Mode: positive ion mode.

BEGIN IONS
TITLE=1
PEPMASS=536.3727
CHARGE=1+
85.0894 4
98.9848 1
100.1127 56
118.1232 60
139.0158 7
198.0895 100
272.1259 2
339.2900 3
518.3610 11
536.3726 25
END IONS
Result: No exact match. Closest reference: LPC 18:1 ([M]+ 522.3554), shifted by +14.0157 (+CH2). That gives C27H55NO7P+. Likely change: one more CH2 (methylated form or homolog). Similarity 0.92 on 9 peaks. Eluted at 368 s.
Peak assignments: 536.3726 = C27H55NO7P+ precursor; 518.3610 = C27H53NO6P+ (H2O lost); 339.2900 = C21H39O3+; 198.0895 = C6H17NO4P+; 139.0158 = C3H8O4P+; 118.1232 = C6H16NO+; 100.1127 = C6H14N+; 98.9848 = H4O4P+

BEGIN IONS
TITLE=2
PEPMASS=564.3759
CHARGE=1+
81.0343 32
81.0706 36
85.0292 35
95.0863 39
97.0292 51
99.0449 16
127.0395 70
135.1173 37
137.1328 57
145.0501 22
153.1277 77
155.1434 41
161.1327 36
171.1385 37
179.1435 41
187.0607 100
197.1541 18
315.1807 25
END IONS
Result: Ion C28H54NO10+, likely [M+NH4]+ of C28H50O10; structure open. Eluted at 370 s.
Peak assignments: 315.1807 = C16H27O6+; 197.1541 = C12H21O2+; 187.0607 = C8H11O5+; 179.1435 = C12H19O+; 171.1385 = C10H19O2+; 161.1327 = C12H17+; 155.1434 = C10H19O+; 153.1277 = C10H17O+; 145.0501 = C6H9O4+; 137.1328 = C10H17+; 135.1173 = C10H15+; 127.0395 = C6H7O3+; 99.0449 = C5H7O2+; 97.0292 = C5H5O2+; 95.0863 = C7H11+; 85.0292 = C4H5O2+; 81.0706 = C6H9+; 81.0343 = C5H5O+

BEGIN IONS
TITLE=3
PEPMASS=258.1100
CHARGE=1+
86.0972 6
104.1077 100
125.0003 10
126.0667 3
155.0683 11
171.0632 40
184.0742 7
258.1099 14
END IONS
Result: Ion formula C8H21NO6P+; adduct and structure open. Eluted at 37 s.
Peak assignments: 258.1099 = C8H21NO6P+ precursor; 184.0742 = C5H15NO4P+ (C3H6O2 lost); 125.0003 = C2H6O4P+; 104.1077 = C5H14NO+; 86.0972 = C5H12N+

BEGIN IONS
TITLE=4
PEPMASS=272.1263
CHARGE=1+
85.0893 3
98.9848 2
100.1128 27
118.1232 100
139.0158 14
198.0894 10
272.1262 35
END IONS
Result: Ion formula C9H23NO6P+; adduct and structure open. Likely class: Glycerophospholipids. This ion alone may not settle the call. Eluted at 37 s.
Peak assignments: 272.1262 = C9H23NO6P+ precursor; 198.0894 = C6H17NO4P+ (C3H6O2 lost); 139.0158 = C3H8O4P+; 118.1232 = C6H16NO+; 100.1128 = C6H14N+

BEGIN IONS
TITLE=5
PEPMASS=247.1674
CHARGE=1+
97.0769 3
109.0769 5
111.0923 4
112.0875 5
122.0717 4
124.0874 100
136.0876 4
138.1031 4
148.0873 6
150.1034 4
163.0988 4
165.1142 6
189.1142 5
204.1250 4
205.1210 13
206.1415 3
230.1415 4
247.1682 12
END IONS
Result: Ion formula C12H19N6+; adduct and structure open. Eluted at 659 s.
Peak assignments: 247.1682 = C12H19N6+ precursor; 230.1415 = C12H16N5+ (NH3 lost); 205.1210 = C9H13N6+ (C3H6 lost); 204.1250 = C10H14N5+ (C2H5N lost); 189.1142 = C10H13N4+ (C2H6N2 lost); 165.1142 = C8H13N4+ (C4H6N2 lost); 163.0988 = C8H11N4+ (C4H8N2 lost); 148.0873 = C8H10N3+ (C4H9N3 lost); 124.0874 = C6H10N3+; 122.0717 = C6H8N3+; 112.0875 = C5H10N3+; 109.0769 = C6H9N2+

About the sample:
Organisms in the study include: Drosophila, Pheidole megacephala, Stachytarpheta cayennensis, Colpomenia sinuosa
MS platform: Q Exactive
Preparation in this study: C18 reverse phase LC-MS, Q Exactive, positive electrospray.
Extract: methanol-water (4:1)
Latitude and longitude as deposited: 21.62 N, 158.02 W
Method: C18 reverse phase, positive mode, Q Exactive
Material: insect
Dataset: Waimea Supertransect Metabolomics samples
